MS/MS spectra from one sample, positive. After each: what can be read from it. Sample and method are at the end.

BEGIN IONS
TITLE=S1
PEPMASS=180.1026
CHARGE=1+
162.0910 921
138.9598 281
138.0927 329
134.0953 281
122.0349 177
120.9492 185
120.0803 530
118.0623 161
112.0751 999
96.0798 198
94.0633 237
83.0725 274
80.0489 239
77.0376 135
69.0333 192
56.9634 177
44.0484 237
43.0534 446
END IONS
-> Ion C10H14NO2+, likely [M+H]+ of C10H13NO2; structure open. It comes off at 3.2 min.
Annotated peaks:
m/z 43.0534 C3H7+
m/z 44.0484 C2H6N+
m/z 69.0333 C4H5O+
m/z 77.0376 C6H5+
m/z 80.0489 C5H6N+
m/z 96.0798 C6H10N+
m/z 112.0751 C6H10NO+
m/z 120.0803 C8H10N+
m/z 122.0349 C7H6O2+•
m/z 134.0953 C9H12N+
m/z 162.0910 C10H12NO+

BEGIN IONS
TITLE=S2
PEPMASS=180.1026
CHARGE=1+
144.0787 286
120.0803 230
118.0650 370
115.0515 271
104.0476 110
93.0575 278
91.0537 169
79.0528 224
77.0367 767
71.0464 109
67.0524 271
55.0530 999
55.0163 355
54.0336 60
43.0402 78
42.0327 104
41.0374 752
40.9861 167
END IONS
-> Ion C10H14NO2+, likely [M+H]+ of C10H13NO2; structure open. It comes off at 3.2 min.
Annotated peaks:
m/z 41.0374 C3H5+
m/z 42.0327 C2H4N+
m/z 54.0336 C3H4N+
m/z 55.0530 C4H7+
m/z 79.0528 C6H7+
m/z 91.0537 C7H7+
m/z 93.0575 C6H7N+•
m/z 118.0650 C8H8N+
m/z 120.0803 C8H10N+

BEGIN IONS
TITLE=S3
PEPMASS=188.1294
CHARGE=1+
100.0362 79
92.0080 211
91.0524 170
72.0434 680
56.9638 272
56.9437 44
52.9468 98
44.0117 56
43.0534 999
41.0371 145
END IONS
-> Ion C9H18NO3+, likely [M+H]+ of C9H17NO3; structure open. It comes off at 3.3 min.
Ranked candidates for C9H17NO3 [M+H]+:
23% 3-(hexylamino)-3-oxopropanoic acid, CCCCCCNC(=O)CC(=O)O
77% something else
Annotated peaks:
m/z 43.0534 C3H7+
m/z 72.0434 C3H6NO+

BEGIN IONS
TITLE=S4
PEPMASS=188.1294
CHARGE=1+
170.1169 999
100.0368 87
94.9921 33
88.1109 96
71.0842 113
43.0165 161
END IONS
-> Ion C9H18NO3+, likely [M+H]+ of C9H17NO3; structure open. It comes off at 3.3 min.
Ranked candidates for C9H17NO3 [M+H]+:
41% 4-oxo-4-(pentylamino)butanoic acid, CCCCCNC(=O)CCC(=O)O
59% something else
Annotated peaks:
m/z 71.0842 C5H11+
m/z 88.1109 C5H14N+
m/z 170.1169 C9H16NO2+

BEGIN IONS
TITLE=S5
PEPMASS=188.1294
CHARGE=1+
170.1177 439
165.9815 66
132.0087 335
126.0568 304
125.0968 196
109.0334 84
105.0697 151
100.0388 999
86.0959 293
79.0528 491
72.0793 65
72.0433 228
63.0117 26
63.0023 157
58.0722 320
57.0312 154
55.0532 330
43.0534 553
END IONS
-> The ion is C9H18NO3+. It comes off at 3.3 min.
Annotated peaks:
m/z 43.0534 C3H7+
m/z 55.0532 C4H7+
m/z 72.0433 C3H6NO+
m/z 72.0793 C4H10N+
m/z 79.0528 C6H7+
m/z 86.0959 C5H12N+
m/z 100.0388 C4H6NO2+
m/z 105.0697 C8H9+

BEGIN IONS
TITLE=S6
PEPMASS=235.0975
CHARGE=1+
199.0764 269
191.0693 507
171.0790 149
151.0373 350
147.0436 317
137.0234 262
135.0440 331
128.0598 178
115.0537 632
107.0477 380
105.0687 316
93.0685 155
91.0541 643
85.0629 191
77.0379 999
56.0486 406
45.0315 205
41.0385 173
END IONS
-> The ion is C13H15O4+. It comes off at 3.3 min.
Annotated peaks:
m/z 41.0385 C3H5+
m/z 77.0379 C6H5+
m/z 91.0541 C7H7+
m/z 93.0685 C7H9+
m/z 105.0687 C8H9+
m/z 107.0477 C7H7O+
m/z 115.0537 C9H7+
m/z 135.0440 C8H7O2+
m/z 147.0436 C9H7O2+
m/z 151.0373 C8H7O3+
m/z 171.0790 C12H11O+
m/z 191.0693 C11H11O3+

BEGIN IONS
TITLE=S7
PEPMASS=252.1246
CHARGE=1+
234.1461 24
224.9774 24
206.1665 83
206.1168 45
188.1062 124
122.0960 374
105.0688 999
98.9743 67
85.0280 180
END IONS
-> Ion C13H18NO4+, likely [M+H]+ of C13H17NO4; structure open. It comes off at 3.3 min.
Ranked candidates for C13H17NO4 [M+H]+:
15% O=C(CCC(O)C(=O)O)NCCc1ccccc1 (in silico)
85% something else
Annotated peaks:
m/z 85.0280 C4H5O2+
m/z 105.0688 C8H9+
m/z 122.0960 C8H12N+
m/z 188.1062 C12H14NO+
m/z 206.1168 C12H16NO2+

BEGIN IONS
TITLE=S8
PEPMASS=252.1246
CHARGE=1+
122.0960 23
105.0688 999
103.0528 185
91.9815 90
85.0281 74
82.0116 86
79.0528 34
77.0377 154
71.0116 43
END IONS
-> The ion is C13H18NO4+. It comes off at 3.3 min.
Annotated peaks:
m/z 71.0116 C3H3O2+
m/z 77.0377 C6H5+
m/z 85.0281 C4H5O2+
m/z 103.0528 C8H7+
m/z 105.0688 C8H9+

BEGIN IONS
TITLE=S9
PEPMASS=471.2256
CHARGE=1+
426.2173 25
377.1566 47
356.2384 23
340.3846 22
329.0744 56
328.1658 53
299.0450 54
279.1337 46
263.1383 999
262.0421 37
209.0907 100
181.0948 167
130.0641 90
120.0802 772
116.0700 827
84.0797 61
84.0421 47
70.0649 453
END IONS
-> Ion C24H31N4O6+, likely [M+H]+ of C24H30N4O6; structure open. It comes off at 3.3 min.
Ranked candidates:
7% O=C1CCC(C(=O)N2CCCC2C(=O)NC(Cc2ccccc2)C(=O)N2CCCC2C(=O)O)N1 as [M+H]+ (in silico)
5% O=C1CCC(C(=O)N2CCCC2C(=O)N2CCCC2C(=O)NC(Cc2ccccc2)C(=O)O)N1 as [M+H]+ (in silico)
3% NC(CCC(=O)O)C(=O)N1CCCC1C(=O)NC(Cc1ccccc1)C(=O)N1CCCC1C(=O)O as [M+H-H2O]+ (in silico)
85% something else
Annotated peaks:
m/z 70.0649 C4H8N+
m/z 84.0797 C5H10N+
m/z 116.0700 C5H10NO2+
m/z 120.0802 C8H10N+
m/z 130.0641 C9H8N+
m/z 181.0948 C9H13N2O2+
m/z 209.0907 C10H13N2O3+
m/z 263.1383 C14H19N2O3+
m/z 329.0744 C16H13N2O6+
m/z 377.1566 C21H21N4O3+

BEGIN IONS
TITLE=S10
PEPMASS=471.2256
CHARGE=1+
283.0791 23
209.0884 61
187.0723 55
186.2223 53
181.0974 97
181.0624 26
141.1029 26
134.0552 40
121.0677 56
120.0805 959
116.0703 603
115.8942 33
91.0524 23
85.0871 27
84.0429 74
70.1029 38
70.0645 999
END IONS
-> The ion is C24H31N4O6+. Class: Polypeptides. It comes off at 3.3 min.
Annotated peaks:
m/z 70.0645 C4H8N+
m/z 84.0429 C4H6NO+
m/z 116.0703 C5H10NO2+
m/z 120.0805 C8H10N+

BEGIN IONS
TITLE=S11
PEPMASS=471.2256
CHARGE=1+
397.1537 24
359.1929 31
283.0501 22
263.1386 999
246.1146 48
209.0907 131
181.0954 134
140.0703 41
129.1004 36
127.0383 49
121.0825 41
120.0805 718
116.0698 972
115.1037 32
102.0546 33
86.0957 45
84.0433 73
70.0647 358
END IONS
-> Ion C24H31N4O6+, likely [M+H]+ of C24H30N4O6; structure open. It comes off at 3.4 min.
Ranked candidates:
7% O=C1CCC(C(=O)N2CCCC2C(=O)NC(Cc2ccccc2)C(=O)N2CCCC2C(=O)O)N1 as [M+H]+ (in silico)
5% O=C1CCC(C(=O)N2CCCC2C(=O)N2CCCC2C(=O)NC(Cc2ccccc2)C(=O)O)N1 as [M+H]+ (in silico)
3% NC(CCC(=O)O)C(=O)N1CCCC1C(=O)NC(Cc1ccccc1)C(=O)N1CCCC1C(=O)O as [M+H-H2O]+ (in silico)
85% something else
Annotated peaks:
m/z 70.0647 C4H8N+
m/z 84.0433 C4H6NO+
m/z 86.0957 C5H12N+
m/z 116.0698 C5H10NO2+
m/z 120.0805 C8H10N+
m/z 127.0383 C6H7O3+
m/z 140.0703 C7H10NO2+
m/z 181.0954 C9H13N2O2+
m/z 209.0907 C10H13N2O3+
m/z 263.1386 C14H19N2O3+

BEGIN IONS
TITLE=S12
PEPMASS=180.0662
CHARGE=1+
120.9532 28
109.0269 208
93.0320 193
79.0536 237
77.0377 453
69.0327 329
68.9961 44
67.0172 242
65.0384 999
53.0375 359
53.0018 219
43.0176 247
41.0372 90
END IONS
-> Ion formula probably C9H10NO3+. It comes off at 3.4 min.
Annotated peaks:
m/z 43.0176 C2H3O+
m/z 53.0018 C3HO+
m/z 53.0375 C4H5+
m/z 65.0384 C5H5+
m/z 67.0172 C4H3O+
m/z 68.9961 C3HO2+
m/z 69.0327 C4H5O+
m/z 77.0377 C6H5+
m/z 79.0536 C6H7+
m/z 93.0320 C6H5O+
m/z 109.0269 C6H5O2+

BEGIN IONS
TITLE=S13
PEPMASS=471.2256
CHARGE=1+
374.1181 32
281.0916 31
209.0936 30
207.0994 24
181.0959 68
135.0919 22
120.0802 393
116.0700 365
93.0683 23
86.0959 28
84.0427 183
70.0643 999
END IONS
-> Ion C24H31N4O6+, likely [M+H]+ of C24H30N4O6; structure open. Class: Polypeptides. It comes off at 3.4 min.
Ranked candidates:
7% O=C1CCC(C(=O)N2CCCC2C(=O)NC(Cc2ccccc2)C(=O)N2CCCC2C(=O)O)N1 as [M+H]+ (in silico)
5% O=C1CCC(C(=O)N2CCCC2C(=O)N2CCCC2C(=O)NC(Cc2ccccc2)C(=O)O)N1 as [M+H]+ (in silico)
3% NC(CCC(=O)O)C(=O)N1CCCC1C(=O)NC(Cc1ccccc1)C(=O)N1CCCC1C(=O)O as [M+H-H2O]+ (in silico)
85% something else
Annotated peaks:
m/z 70.0643 C4H8N+
m/z 116.0700 C5H10NO2+
m/z 120.0802 C8H10N+
m/z 181.0959 C9H13N2O2+

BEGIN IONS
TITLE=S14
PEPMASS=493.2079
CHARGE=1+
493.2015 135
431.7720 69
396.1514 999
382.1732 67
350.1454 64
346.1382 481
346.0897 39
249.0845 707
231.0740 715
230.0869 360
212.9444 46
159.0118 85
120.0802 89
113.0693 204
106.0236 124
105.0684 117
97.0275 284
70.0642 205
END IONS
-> Ion C24H30N4NaO6+, likely [M+Na]+ of C24H30N4O6; structure open. It comes off at 3.4 min.
Ranked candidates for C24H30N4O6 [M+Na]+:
7% O=C1CCC(C(=O)N2CCCC2C(=O)NC(Cc2ccccc2)C(=O)N2CCCC2C(=O)O)N1 (in silico)
7% O=C1CCC(C(=O)N2CCCC2C(=O)N2CCCC2C(=O)NC(Cc2ccccc2)C(=O)O)N1 (in silico)
86% something else
Annotated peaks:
m/z 70.0642 C4H8N+
m/z 97.0275 C5H5O2+
m/z 105.0684 C8H9+
m/z 113.0693 C5H9N2O+
m/z 120.0802 C8H10N+
m/z 230.0869 C10H13N3NaO2+
m/z 231.0740 C12H11N2O3+
m/z 249.0845 C12H13N2O4+
m/z 493.2015 precursor

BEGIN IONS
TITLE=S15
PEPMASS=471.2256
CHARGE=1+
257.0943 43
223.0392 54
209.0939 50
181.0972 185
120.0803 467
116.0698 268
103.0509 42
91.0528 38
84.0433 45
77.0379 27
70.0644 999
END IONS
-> The ion is C24H31N4O6+. Class: Polypeptides. It comes off at 3.4 min.
Annotated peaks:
m/z 70.0644 C4H8N+
m/z 84.0433 C4H6NO+
m/z 116.0698 C5H10NO2+
m/z 120.0803 C8H10N+
m/z 209.0939 C15H13O+
m/z 257.0943 C19H13O+

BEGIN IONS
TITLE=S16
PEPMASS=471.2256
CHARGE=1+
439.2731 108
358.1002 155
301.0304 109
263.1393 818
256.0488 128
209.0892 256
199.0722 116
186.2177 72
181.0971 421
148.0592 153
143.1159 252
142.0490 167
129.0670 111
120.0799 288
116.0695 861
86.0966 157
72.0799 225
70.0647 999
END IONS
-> Ion C24H31N4O6+, likely [M+H]+ of C24H30N4O6; structure open. It comes off at 3.4 min.
Ranked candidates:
7% O=C1CCC(C(=O)N2CCCC2C(=O)NC(Cc2ccccc2)C(=O)N2CCCC2C(=O)O)N1 as [M+H]+ (in silico)
5% O=C1CCC(C(=O)N2CCCC2C(=O)N2CCCC2C(=O)NC(Cc2ccccc2)C(=O)O)N1 as [M+H]+ (in silico)
3% NC(CCC(=O)O)C(=O)N1CCCC1C(=O)NC(Cc1ccccc1)C(=O)N1CCCC1C(=O)O as [M+H-H2O]+ (in silico)
85% something else
Annotated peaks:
m/z 70.0647 C4H8N+
m/z 72.0799 C4H10N+
m/z 86.0966 C5H12N+
m/z 116.0695 C5H10NO2+
m/z 120.0799 C8H10N+
m/z 142.0490 C6H8NO3+
m/z 143.1159 C7H15N2O+
m/z 148.0592 C5H10NO4+
m/z 199.0722 C11H9N3O+•
m/z 263.1393 C17H17N3+•
m/z 301.0304 C13H7N3O6+•
m/z 358.1002 C17H16N3O6+

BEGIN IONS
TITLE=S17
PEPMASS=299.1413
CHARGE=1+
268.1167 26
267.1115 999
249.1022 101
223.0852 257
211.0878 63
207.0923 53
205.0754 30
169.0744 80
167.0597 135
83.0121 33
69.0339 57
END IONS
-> Ion C17H19N2O3+, likely [M+H]+ of C17H18N2O3; structure open. It comes off at 3.5 min.
Annotated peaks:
m/z 69.0339 C4H5O+
m/z 167.0597 C11H7N2+
m/z 169.0744 C11H9N2+
m/z 223.0852 C14H11N2O+
m/z 267.1115 C16H15N2O2+

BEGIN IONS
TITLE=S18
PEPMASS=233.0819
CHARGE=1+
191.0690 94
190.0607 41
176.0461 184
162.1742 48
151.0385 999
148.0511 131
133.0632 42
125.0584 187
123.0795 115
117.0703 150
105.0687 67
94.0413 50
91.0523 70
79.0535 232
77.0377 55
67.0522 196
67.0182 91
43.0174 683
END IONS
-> Ion C13H13O4+, likely [M+H]+ of C13H12O4; structure open. It comes off at 3.6 min.
Annotated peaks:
m/z 43.0174 C2H3O+
m/z 67.0182 C4H3O+
m/z 77.0377 C6H5+
m/z 79.0535 C6H7+
m/z 105.0687 C8H9+
m/z 125.0584 C7H9O2+
m/z 133.0632 C9H9O+
m/z 148.0511 C9H8O2+•
m/z 151.0385 C8H7O3+
m/z 176.0461 C10H8O3+•
m/z 191.0690 C11H11O3+

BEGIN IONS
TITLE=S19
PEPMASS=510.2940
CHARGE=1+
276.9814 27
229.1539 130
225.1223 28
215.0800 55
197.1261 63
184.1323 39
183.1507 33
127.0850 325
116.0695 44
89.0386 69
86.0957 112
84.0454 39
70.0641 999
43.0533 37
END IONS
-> The ion is C24H40N5O7+. It comes off at 3.7 min.
Annotated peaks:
m/z 70.0641 C4H8N+
m/z 86.0957 C5H12N+
m/z 89.0386 C7H5+
m/z 116.0695 C5H10NO2+
m/z 127.0850 C6H11N2O+
m/z 197.1261 C10H17N2O2+
m/z 215.0800 C12H11N2O2+
m/z 229.1539 C11H21N2O3+

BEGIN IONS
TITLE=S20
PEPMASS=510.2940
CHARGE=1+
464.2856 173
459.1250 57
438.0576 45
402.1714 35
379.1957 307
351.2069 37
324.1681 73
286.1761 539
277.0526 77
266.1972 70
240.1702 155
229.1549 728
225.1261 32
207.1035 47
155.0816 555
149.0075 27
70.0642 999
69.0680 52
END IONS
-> Ion C24H40N5O7+, likely [M+H]+ of C24H39N5O7; structure open. Class: Polypeptides. It comes off at 3.7 min.
Annotated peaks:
m/z 70.0642 C4H8N+
m/z 229.1549 C14H19N3+•
m/z 379.1957 C18H27N4O5+
m/z 464.2856 C23H38N5O5+

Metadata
Species: Aspergillus christenseniae
Acquired on: 6545 Q-TOF LC/MS
Strain: IBT 22043
Setting: agar plate screening
Medium: malt extract autolysate agar (Oxoid)
Project: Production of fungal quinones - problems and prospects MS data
